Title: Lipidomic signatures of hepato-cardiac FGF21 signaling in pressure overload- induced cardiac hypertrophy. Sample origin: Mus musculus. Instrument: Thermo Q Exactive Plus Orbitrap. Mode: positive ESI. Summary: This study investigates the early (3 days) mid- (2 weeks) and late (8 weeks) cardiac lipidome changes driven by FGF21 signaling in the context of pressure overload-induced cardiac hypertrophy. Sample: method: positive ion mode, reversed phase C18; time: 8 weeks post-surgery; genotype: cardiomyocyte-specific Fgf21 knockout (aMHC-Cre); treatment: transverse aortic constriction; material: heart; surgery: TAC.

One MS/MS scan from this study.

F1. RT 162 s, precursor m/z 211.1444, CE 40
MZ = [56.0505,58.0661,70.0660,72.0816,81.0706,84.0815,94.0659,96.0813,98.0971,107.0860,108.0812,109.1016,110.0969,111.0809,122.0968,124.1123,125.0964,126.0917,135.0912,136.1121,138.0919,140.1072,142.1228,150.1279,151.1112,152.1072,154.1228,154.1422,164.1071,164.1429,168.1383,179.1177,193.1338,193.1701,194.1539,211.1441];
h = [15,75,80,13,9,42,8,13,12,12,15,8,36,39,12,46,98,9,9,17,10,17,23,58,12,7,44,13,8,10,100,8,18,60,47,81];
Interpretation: Ion formula C11H19N2O2+; adduct and structure open.
Fragment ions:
  211.1441 precursor
  193.1338 C11H17N2O+ (loss of H2O)
  168.1383 C10H18NO+ (loss of HNCO)
  164.1071 C10H14NO+ (loss of CH5NO)
  154.1228 C9H16NO+ (loss of C2H3NO)
  152.1072 C9H14NO+ (loss of C2H5NO)
  150.1279 C10H16N+ (loss of CH3NO2)
  142.1228 C8H16NO+ (loss of C3H3NO)
  140.1072 C8H14NO+ (loss of C3H5NO)
  138.0919 C8H12NO+ (loss of C3H7NO)
  136.1121 C9H14N+ (loss of C2H5NO2)
  126.0917 C7H12NO+ (loss of C4H7NO)
  125.0964 C8H13O+ (loss of C3H6N2O)
  124.1123 C8H14N+ (loss of C3H5NO2)
  111.0809 C7H11O+
  110.0969 C7H12N+
  109.1016 C8H13+
  108.0812 C7H10N+
  107.0860 C8H11+
  98.0971 C6H12N+
  96.0813 C6H10N+
  94.0659 C6H8N+
  84.0815 C5H10N+
  81.0706 C6H9+
  72.0816 C4H10N+
  70.0660 C4H8N+
  58.0661 C3H8N+
  56.0505 C3H6N+
